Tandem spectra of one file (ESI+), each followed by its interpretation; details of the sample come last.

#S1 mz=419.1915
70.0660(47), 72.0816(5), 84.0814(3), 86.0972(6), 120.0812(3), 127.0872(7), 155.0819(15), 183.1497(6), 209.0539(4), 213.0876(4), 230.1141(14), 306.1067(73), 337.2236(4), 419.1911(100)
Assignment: Likely formula C18H28N4O6 ([M+Na]+, ion C18H28N4NaO6+). Estimated probability 0.93. Retention 6.7 min.
Peaks:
419.1911 precursor
306.1067 C12H17N3NaO5+
230.1141 C9H16N3O4+
213.0876 C9H13N2O4+
209.0539 C7H10N2NaO4+
183.1497 C10H19N2O+
155.0819 C7H11N2O2+
127.0872 C6H11N2O+
120.0812 C8H10N+
86.0972 C5H12N+
84.0814 C5H10N+
72.0816 C4H10N+
70.0660 C4H8N+

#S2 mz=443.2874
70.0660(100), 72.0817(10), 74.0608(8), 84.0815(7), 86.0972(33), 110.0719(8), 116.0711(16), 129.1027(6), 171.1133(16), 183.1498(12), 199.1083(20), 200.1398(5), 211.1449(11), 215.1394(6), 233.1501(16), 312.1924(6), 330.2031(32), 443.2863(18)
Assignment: Likely formula C21H38N4O6 ([M+H]+, ion C21H39N4O6+). Likely class: Polypeptides. Estimated probability 0.98. Retention 7.9 min.
Peaks:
443.2863 precursor
330.2031 C15H28N3O5+
312.1924 C15H26N3O4+
233.1501 C10H21N2O4+
215.1394 C10H19N2O3+
211.1449 C11H19N2O2+
200.1398 C9H18N3O2+
199.1083 C9H15N2O3+
183.1498 C10H19N2O+
171.1133 C8H15N2O2+
129.1027 C6H13N2O+
116.0711 C5H10NO2+
110.0719 C5H8N3+
86.0972 C5H12N+
84.0815 C5H10N+
74.0608 C3H8NO+
72.0817 C4H10N+
70.0660 C4H8N+

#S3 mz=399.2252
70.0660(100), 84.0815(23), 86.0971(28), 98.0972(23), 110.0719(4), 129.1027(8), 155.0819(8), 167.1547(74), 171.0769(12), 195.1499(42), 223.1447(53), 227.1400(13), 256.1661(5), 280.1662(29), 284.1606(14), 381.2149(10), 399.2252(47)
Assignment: Likely formula C18H30N4O6 ([M+H]+, ion C18H31N4O6+). Estimated probability 0.90. Retention 6.0 min.
Peaks:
399.2252 precursor
381.2149 C18H29N4O5+
284.1606 C13H22N3O4+
280.1662 C14H22N3O3+
256.1661 C12H22N3O3+
227.1400 C11H19N2O3+
223.1447 C12H19N2O2+
195.1499 C11H19N2O+
171.0769 C7H11N2O3+
167.1547 C10H19N2+
155.0819 C7H11N2O2+
129.1027 C6H13N2O+
110.0719 C5H8N3+
98.0972 C6H12N+
86.0971 C5H12N+
84.0815 C5H10N+
70.0660 C4H8N+

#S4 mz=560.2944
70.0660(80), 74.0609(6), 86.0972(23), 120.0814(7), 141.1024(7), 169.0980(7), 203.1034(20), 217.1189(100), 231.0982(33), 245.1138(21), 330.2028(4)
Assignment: Likely formula C24H41N5O10 ([M+H]+, ion C24H42N5O10+). Likely class: Polypeptides. Estimated probability 0.93. Retention 6.0 min.
Structure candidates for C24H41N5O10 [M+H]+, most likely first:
CCC(C)C(NC(=O)C(CCC(=O)O)NC(=O)C(N)C(C)O)C(=O)N1CCCC1C(=O)NC(C(=O)O)C(C)O (in silico) (0.09)
CC(C)CC(NC(=O)C(CCC(=O)O)NC(=O)C(N)C(C)O)C(=O)N1CCCC1C(=O)NC(C(=O)O)C(C)O (in silico) (0.05)
none of these (0.86)
Peaks:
330.2028 C15H28N3O5+
245.1138 C10H17N2O5+
231.0982 C9H15N2O5+
217.1189 C9H17N2O4+
203.1034 C8H15N2O4+
169.0980 C8H13N2O2+
141.1024 C7H13N2O+
120.0814 C8H10N+
86.0972 C5H12N+
74.0609 C3H8NO+
70.0660 C4H8N+

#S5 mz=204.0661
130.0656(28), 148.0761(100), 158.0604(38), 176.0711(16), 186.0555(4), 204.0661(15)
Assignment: Likely formula C11H9NO3 ([M+H]+, ion C11H10NO3+). Estimated probability 0.81. Retention 7.7 min.
Structure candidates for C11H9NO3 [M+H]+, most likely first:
Indole-3-pyrubate, O=C(O)C(=O)Cc1c[nH]c2ccccc12 (0.18)
none of these (0.82)
Peaks:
204.0661 precursor
186.0555 C11H8NO2+
176.0711 C10H10NO2+
158.0604 C10H8NO+
148.0761 C9H10NO+
130.0656 C9H8N+

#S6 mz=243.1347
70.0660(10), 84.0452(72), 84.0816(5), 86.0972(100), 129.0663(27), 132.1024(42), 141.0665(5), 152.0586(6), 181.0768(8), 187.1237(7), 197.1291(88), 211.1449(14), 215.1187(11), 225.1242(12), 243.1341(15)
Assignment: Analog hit: Pyroglutamylvaline | CC(C)C(NC(=O)C1CCC(=O)N1)C(=O)O | [M+H]+ | delta +14.0157 | +CH2. 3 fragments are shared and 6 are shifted. Likely C11H18N2O4, observed as [M+H]+. The scaffold is a hypothesis. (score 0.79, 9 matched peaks). Retention 6.0 min.
Peaks:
243.1341 precursor
225.1242 C11H17N2O3+
197.1291 C10H17N2O2+
132.1024 C6H14NO2+
129.0663 C5H9N2O2+
86.0972 C5H12N+
84.0816 C5H10N+
84.0452 C4H6NO+
70.0660 C4H8N+

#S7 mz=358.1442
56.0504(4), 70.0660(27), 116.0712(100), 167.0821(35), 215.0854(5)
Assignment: Likely formula C15H23N3O5S ([M+H]+, ion C15H24N3O5S+). Estimated probability 0.93. Retention 6.6 min.
Structure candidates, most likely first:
CSCCC(NC(=O)C1CCC(=O)N1)C(=O)N1CCCC1C(=O)O as [M+H]+ (in silico) (0.20)
Glu-Met-Pro, CSCCC(NC(=O)C(N)CCC(=O)O)C(=O)N1CCCC1C(=O)O as [M+H-H2O]+ (0.05)
none of these (0.75)
Peaks:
215.0854 C9H15N2O2S+
167.0821 C8H11N2O2+
116.0712 C5H10NO2+
70.0660 C4H8N+
56.0504 C3H6N+

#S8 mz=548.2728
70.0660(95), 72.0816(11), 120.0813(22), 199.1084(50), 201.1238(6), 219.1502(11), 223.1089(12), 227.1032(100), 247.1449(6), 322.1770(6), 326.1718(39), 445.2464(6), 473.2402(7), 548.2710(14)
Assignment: Likely formula C26H37N5O8 ([M+H]+, ion C26H38N5O8+). Likely class: Polypeptides. Estimated probability 0.99. Retention 6.7 min.
Structure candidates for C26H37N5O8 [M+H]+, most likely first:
CC(C)C(NC(=O)C(CCC(=O)O)NC(=O)C1CCCN1)C(=O)NC(Cc1ccccc1)C(=O)NCC(=O)O (in silico) (0.15)
none of these (0.85)
Peaks:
548.2710 precursor
473.2402 C24H33N4O6+
445.2464 C23H33N4O5+
326.1718 C15H24N3O5+
322.1770 C16H24N3O4+
247.1449 C14H19N2O2+
227.1032 C10H15N2O4+
223.1089 C11H15N2O3+
219.1502 C13H19N2O+
201.1238 C9H17N2O3+
199.1084 C9H15N2O3+
120.0813 C8H10N+
72.0816 C4H10N+
70.0660 C4H8N+

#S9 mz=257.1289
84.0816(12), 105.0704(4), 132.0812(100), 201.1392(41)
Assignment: Ion formula C15H17N2O2+; adduct and structure open. Estimated probability 0.98. Retention 7.8 min.
Peaks:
201.1392 C13H17N2+
132.0812 C9H10N+
105.0704 C8H9+
84.0816 C5H10N+

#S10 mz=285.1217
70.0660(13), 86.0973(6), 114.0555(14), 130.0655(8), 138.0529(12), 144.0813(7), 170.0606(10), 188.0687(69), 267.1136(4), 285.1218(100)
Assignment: Likely formula C14H18N2O3 ([M+Na]+, ion C14H18N2NaO3+). Likely class: Carboxylic acids and derivatives. Estimated probability 0.96. Retention 6.5 min.
Structure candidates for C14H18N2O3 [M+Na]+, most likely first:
Prolylyphenylalanine, O=C(O)C(Cc1ccccc1)NC(=O)C1CCCN1 (0.10)
none of these (0.90)
Peaks:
285.1218 precursor
188.0687 C9H11NNaO2+
170.0606 C11H8NO+
144.0813 C10H10N+
138.0529 C5H9NNaO2+
130.0655 C9H8N+
114.0555 C5H8NO2+
86.0973 C5H12N+
70.0660 C4H8N+

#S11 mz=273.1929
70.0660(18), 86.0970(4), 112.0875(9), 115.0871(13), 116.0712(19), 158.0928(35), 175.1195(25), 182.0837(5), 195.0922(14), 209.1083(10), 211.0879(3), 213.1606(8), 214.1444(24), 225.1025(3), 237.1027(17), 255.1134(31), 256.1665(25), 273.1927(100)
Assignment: Likely formula C12H24N4O3 ([M+H]+, ion C12H25N4O3+). Likely class: Carboxylic acids and derivatives. Estimated probability 0.98. Retention 5.8 min.
Peaks:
273.1927 precursor
256.1665 C12H22N3O3+
214.1444 C11H20NO3+
213.1606 C11H21N2O2+
175.1195 C6H15N4O2+
158.0928 C6H12N3O2+
116.0712 C5H10NO2+
115.0871 C5H11N2O+
112.0875 C5H10N3+
86.0970 C5H12N+
70.0660 C4H8N+

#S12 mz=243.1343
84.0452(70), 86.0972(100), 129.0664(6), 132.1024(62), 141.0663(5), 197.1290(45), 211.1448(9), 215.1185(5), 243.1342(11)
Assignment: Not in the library, but it fragments like Pyroglutamylvaline (CC(C)C(NC(=O)C1CCC(=O)N1)C(=O)O) offset by +14.0157 = +CH2. (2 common, 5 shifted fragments) Likely C11H18N2O4, observed as [M+H]+. Probably one more CH2 (methylated form or homolog); the site is not known. The formula is firmer than the structure. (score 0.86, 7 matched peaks). Retention 6.4 min.
Peaks:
243.1342 precursor
197.1290 C10H17N2O2+
132.1024 C6H14NO2+
129.0664 C5H9N2O2+
86.0972 C5H12N+
84.0452 C4H6NO+

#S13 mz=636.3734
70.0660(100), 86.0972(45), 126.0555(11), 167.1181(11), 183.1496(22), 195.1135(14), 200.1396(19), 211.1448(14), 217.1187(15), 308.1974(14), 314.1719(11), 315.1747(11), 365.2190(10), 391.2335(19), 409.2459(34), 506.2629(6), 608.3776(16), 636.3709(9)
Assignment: Likely formula C30H49N7O8 ([M+H]+, ion C30H50N7O8+). Estimated probability 0.98. Retention 7.7 min.
Peaks:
636.3709 precursor
608.3776 C29H50N7O7+
506.2629 C24H36N5O7+
409.2459 C20H33N4O5+
391.2335 C19H35O8+
315.1747 C23H23O+
314.1719 C14H24N3O5+
308.1974 C16H26N3O3+
217.1187 C9H17N2O4+
211.1448 C11H19N2O2+
200.1396 C9H18N3O2+
195.1135 C10H15N2O2+
183.1496 C10H19N2O+
167.1181 C9H15N2O+
126.0555 C6H8NO2+
86.0972 C5H12N+
70.0660 C4H8N+

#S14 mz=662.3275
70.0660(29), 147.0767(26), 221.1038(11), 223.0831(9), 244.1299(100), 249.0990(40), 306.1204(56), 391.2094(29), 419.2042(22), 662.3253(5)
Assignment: Likely formula C29H43N9O9 ([M+H]+, ion C29H44N9O9+). Likely class: Polypeptides. Estimated probability 0.95. Retention 5.5 min.
Structure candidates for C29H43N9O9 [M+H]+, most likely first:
CC(C)CC(NC(=O)CNC(=O)C(Cc1cnc[nH]1)NC(=O)C1CCC(=O)N1)C(=O)N1CCCC1C(=O)NC(CCC(N)=O)C(=O)O (in silico) (0.12)
CCC(C)C(NC(=O)CNC(=O)C(Cc1cnc[nH]1)NC(=O)C1CCC(=O)N1)C(=O)N1CCCC1C(=O)NC(CCC(N)=O)C(=O)O (in silico) (0.09)
none of these (0.79)
Peaks:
662.3253 precursor
249.0990 C11H13N4O3+
244.1299 C10H18N3O4+
223.0831 C9H11N4O3+
221.1038 C10H13N4O2+
147.0767 C5H11N2O3+
70.0660 C4H8N+

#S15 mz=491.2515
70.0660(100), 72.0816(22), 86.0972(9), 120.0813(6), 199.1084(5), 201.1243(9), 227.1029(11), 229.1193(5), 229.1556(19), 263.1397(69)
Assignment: Ion formula C24H35N4O7+; adduct and structure open. Estimated probability 1.00. Retention 7.1 min.
Peaks:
263.1397 C14H19N2O3+
229.1556 C11H21N2O3+
229.1193 C10H17N2O4+
227.1029 C10H15N2O4+
201.1243 C9H17N2O3+
199.1084 C9H15N2O3+
120.0813 C8H10N+
86.0972 C5H12N+
72.0816 C4H10N+
70.0660 C4H8N+

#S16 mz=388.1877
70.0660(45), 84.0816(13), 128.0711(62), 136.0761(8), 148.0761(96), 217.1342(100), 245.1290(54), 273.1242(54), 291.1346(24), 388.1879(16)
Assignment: Best ion formula, uncertain: C20H26N3O5+. Likely class: Carboxylic acids and derivatives. Estimated probability 0.79. Retention 5.6 min.
Peaks:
388.1879 precursor
291.1346 C15H19N2O4+
273.1242 C15H17N2O3+
245.1290 C14H17N2O2+
217.1342 C13H17N2O+
148.0761 C9H10NO+
136.0761 C8H10NO+
128.0711 C6H10NO2+
84.0816 C5H10N+
70.0660 C4H8N+

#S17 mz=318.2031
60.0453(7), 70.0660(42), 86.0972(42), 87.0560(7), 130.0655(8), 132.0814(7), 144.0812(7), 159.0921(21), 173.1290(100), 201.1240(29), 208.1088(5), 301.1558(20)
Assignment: Likely formula C14H27N3O5 ([M+H]+, ion C14H28N3O5+). Likely class: Carboxylic acids and derivatives. Estimated probability 0.93. Retention 5.8 min.
Structure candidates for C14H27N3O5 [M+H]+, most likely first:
Ser-Ile-Val, CCC(C)C(NC(=O)C(N)CO)C(=O)NC(C(=O)O)C(C)C (0.35)
Ser-Leu-Val, CC(C)CC(NC(=O)C(N)CO)C(=O)NC(C(=O)O)C(C)C (0.11)
none of these (0.54)
Peaks:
201.1240 C9H17N2O3+
173.1290 C8H17N2O2+
159.0921 C10H11N2+
144.0812 C10H10N+
132.0814 C9H10N+
130.0655 C9H8N+
87.0560 C3H7N2O+
86.0972 C5H12N+
70.0660 C4H8N+
60.0453 C2H6NO+

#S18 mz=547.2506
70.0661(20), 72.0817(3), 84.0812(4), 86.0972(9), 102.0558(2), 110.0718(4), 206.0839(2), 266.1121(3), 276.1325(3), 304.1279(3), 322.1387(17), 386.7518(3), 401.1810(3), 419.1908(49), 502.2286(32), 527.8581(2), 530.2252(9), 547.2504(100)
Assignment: Likely formula C23H36N6O8 ([M+Na]+, ion C23H36N6NaO8+). Likely class: Polypeptides. Estimated probability 0.96. Retention 6.6 min.
Peaks:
547.2504 precursor
530.2252 C23H33N5NaO8+
502.2286 C22H33N5NaO7+
401.1810 C18H26N4NaO5+
322.1387 C13H21N3NaO5+
304.1279 C13H19N3NaO4+
276.1325 C12H19N3NaO3+
266.1121 C10H17N3NaO4+
110.0718 C5H8N3+
102.0558 C4H8NO2+
86.0972 C5H12N+
84.0812 C5H10N+
72.0817 C4H10N+
70.0661 C4H8N+

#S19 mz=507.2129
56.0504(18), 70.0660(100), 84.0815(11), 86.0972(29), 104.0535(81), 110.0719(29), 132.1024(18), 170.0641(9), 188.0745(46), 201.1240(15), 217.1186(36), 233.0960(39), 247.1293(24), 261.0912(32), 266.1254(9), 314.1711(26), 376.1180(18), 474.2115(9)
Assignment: Likely formula C20H34N4O9S ([M+H]+, ion C20H35N4O9S+). Likely class: Polypeptides. Estimated probability 0.96. Retention 6.1 min.
Structure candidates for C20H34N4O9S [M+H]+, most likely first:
CCC(C)C(NC(=O)C(CC(=O)O)NC(=O)C(CCC(=O)O)NC(=O)C(N)CCSC)C(=O)O (in silico) (0.05)
CSCCC(N)C(=O)NC(CCC(=O)O)C(=O)NC(CC(=O)O)C(=O)NC(CC(C)C)C(=O)O (in silico) (0.05)
none of these (0.90)
Peaks:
376.1180 C14H22N3O7S+
266.1254 C10H20NO7+
247.1293 C10H19N2O5+
217.1186 C9H17N2O4+
201.1240 C9H17N2O3+
188.0745 C8H14NO2S+
170.0641 C8H12NOS+
132.1024 C6H14NO2+
110.0719 C5H8N3+
104.0535 C4H10NS+
86.0972 C5H12N+
84.0815 C5H10N+
70.0660 C4H8N+
56.0504 C3H6N+

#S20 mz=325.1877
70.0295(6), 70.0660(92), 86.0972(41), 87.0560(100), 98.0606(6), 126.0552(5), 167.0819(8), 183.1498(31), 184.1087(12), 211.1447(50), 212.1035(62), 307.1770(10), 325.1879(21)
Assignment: Likely formula C15H24N4O4 ([M+H]+, ion C15H25N4O4+). Likely class: Carboxylic acids and derivatives. Estimated probability 0.95. Retention 7.6 min.
Peaks:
325.1879 precursor
307.1770 C15H23N4O3+
212.1035 C9H14N3O3+
211.1447 C11H19N2O2+
184.1087 C8H14N3O2+
183.1498 C10H19N2O+
167.0819 C8H11N2O2+
126.0552 C6H8NO2+
98.0606 C5H8NO+
87.0560 C3H7N2O+
86.0972 C5H12N+
70.0660 C4H8N+
70.0295 C3H4NO+

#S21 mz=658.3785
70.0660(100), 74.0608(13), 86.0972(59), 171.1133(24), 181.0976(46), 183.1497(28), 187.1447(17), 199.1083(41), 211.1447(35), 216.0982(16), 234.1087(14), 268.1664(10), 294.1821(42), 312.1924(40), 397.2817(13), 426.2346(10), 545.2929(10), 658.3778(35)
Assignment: Likely formula C29H51N7O10 ([M+H]+, ion C29H52N7O10+). Estimated probability 0.92. Retention 7.3 min.
Peaks:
658.3778 precursor
426.2346 C18H36NO10+
312.1924 C15H26N3O4+
294.1821 C15H24N3O3+
268.1664 C13H22N3O3+
234.1087 C8H16N3O5+
216.0982 C8H14N3O4+
211.1447 C11H19N2O2+
199.1083 C9H15N2O3+
187.1447 C9H19N2O2+
183.1497 C10H19N2O+
181.0976 C9H13N2O2+
171.1133 C8H15N2O2+
86.0972 C5H12N+
74.0608 C3H8NO+
70.0660 C4H8N+

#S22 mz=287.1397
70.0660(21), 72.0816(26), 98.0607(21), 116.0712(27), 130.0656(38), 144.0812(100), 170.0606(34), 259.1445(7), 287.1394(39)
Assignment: Ion formula C16H19N2O3+; adduct and structure open. Likely class: Carboxylic acids and derivatives. Estimated probability 0.99. Retention 5.6 min.
Peaks:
287.1394 precursor
259.1445 C15H19N2O2+
170.0606 C11H8NO+
144.0812 C10H10N+
130.0656 C9H8N+
116.0712 C5H10NO2+
98.0607 C5H8NO+
72.0816 C4H10N+
70.0660 C4H8N+

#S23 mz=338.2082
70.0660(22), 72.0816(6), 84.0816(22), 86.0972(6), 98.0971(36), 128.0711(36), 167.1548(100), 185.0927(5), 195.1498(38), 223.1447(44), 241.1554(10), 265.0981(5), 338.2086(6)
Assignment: Likely formula C17H27N3O4 ([M+H]+, ion C17H28N3O4+). Likely class: Carboxylic acids and derivatives. Estimated probability 0.95. Retention 7.4 min.
Peaks:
338.2086 precursor
241.1554 C12H21N2O3+
223.1447 C12H19N2O2+
195.1498 C11H19N2O+
185.0927 C8H13N2O3+
167.1548 C10H19N2+
128.0711 C6H10NO2+
98.0971 C6H12N+
86.0972 C5H12N+
84.0816 C5H10N+
72.0816 C4H10N+
70.0660 C4H8N+

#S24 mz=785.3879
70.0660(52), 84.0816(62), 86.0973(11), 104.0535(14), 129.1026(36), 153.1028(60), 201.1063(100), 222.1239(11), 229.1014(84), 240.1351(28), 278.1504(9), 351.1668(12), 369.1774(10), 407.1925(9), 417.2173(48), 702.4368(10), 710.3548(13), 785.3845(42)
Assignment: Likely formula C34H56N8O11S ([M+H]+, ion C34H57N8O11S+). Likely class: Polypeptides. Estimated probability 0.92. Retention 6.9 min.
Peaks:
785.3845 precursor
710.3548 C32H52N7O9S+
278.1504 C14H20N3O3+
240.1351 C11H18N3O3+
222.1239 C11H16N3O2+
153.1028 C8H13N2O+
129.1026 C6H13N2O+
104.0535 C4H10NS+
86.0973 C5H12N+
84.0816 C5H10N+
70.0660 C4H8N+

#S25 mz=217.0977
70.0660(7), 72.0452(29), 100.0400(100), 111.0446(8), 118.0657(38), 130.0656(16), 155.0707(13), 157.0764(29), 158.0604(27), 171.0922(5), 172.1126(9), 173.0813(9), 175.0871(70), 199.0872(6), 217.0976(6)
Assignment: Likely formula C12H12N2O2 ([M+H]+, ion C12H13N2O2+). Estimated probability 0.97. Retention 7.7 min.
Structure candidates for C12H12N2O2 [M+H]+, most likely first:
N-Acetyl-beta-oxotryptamine, CC(=O)NCC(=O)c1c[nH]c2ccccc12 (0.51)
C#Cc1ccccc1NC(=O)CNC(C)=O (in silico) (0.05)
none of these (0.44)
Peaks:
217.0976 precursor
199.0872 C12H11N2O+
175.0871 C10H11N2O+
171.0922 C11H11N2+
158.0604 C10H8NO+
157.0764 C10H9N2+
130.0656 C9H8N+
118.0657 C8H8N+
111.0446 C6H7O2+
100.0400 C4H6NO2+
72.0452 C3H6NO+
70.0660 C4H8N+

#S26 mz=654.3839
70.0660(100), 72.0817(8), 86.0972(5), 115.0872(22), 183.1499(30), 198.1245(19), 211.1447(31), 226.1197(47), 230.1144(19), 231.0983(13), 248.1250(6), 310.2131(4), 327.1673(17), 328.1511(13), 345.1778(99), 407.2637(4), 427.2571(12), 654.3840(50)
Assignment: Likely formula C30H51N7O9 ([M+H]+, ion C30H52N7O9+). Estimated probability 0.99. Retention 6.8 min.
Peaks:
654.3840 precursor
427.2571 C20H35N4O6+
407.2637 C16H35N6O6+
345.1778 C14H25N4O6+
328.1511 C14H22N3O6+
327.1673 C14H23N4O5+
310.2131 C16H28N3O3+
248.1250 C9H18N3O5+
231.0983 C9H15N2O5+
230.1144 C9H16N3O4+
226.1197 C10H16N3O3+
211.1447 C11H19N2O2+
198.1245 C9H16N3O2+
183.1499 C10H19N2O+
115.0872 C5H11N2O+
86.0972 C5H12N+
72.0817 C4H10N+
70.0660 C4H8N+

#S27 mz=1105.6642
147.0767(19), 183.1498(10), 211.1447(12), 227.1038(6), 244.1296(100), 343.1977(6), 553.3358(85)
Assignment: Ion formula C52H89N12O14+; adduct and structure open. Estimated probability 0.94. Retention 6.3 min.
Peaks:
244.1296 C10H18N3O4+
211.1447 C11H19N2O2+
183.1498 C10H19N2O+
147.0767 C5H11N2O3+

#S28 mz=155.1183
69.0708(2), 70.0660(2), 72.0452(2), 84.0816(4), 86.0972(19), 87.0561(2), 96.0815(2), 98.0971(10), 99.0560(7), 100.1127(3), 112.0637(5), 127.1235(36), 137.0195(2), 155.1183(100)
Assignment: Ion formula C8H15N2O+; adduct and structure open. Estimated probability 1.00. Retention 6.9 min.
Peaks:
155.1183 precursor
127.1235 C7H15N2+
100.1127 C6H14N+
99.0560 C4H7N2O+
98.0971 C6H12N+
96.0815 C6H10N+
87.0561 C3H7N2O+
86.0972 C5H12N+
84.0816 C5H10N+
72.0452 C3H6NO+
70.0660 C4H8N+
69.0708 C5H9+

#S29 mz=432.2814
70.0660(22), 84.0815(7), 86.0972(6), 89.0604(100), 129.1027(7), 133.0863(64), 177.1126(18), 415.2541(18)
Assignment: Ion formula C18H42NO10+; adduct and structure open. Likely class: Organooxygen compounds. Estimated probability 1.00. Retention 7.1 min.
Peaks:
415.2541 C18H39O10+
177.1126 C8H17O4+
133.0863 C6H13O3+
89.0604 C4H9O2+

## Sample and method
Organism: Bacillus simplex
Mass spectrometer: Q Exactive
Preparation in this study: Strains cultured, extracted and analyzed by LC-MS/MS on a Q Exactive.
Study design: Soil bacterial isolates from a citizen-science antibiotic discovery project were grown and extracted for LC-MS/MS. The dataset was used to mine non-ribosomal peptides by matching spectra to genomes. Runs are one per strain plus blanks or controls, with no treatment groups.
Strain: TAGEM15-70-B13
Study: Tiny Earth JGI strains Batch 1
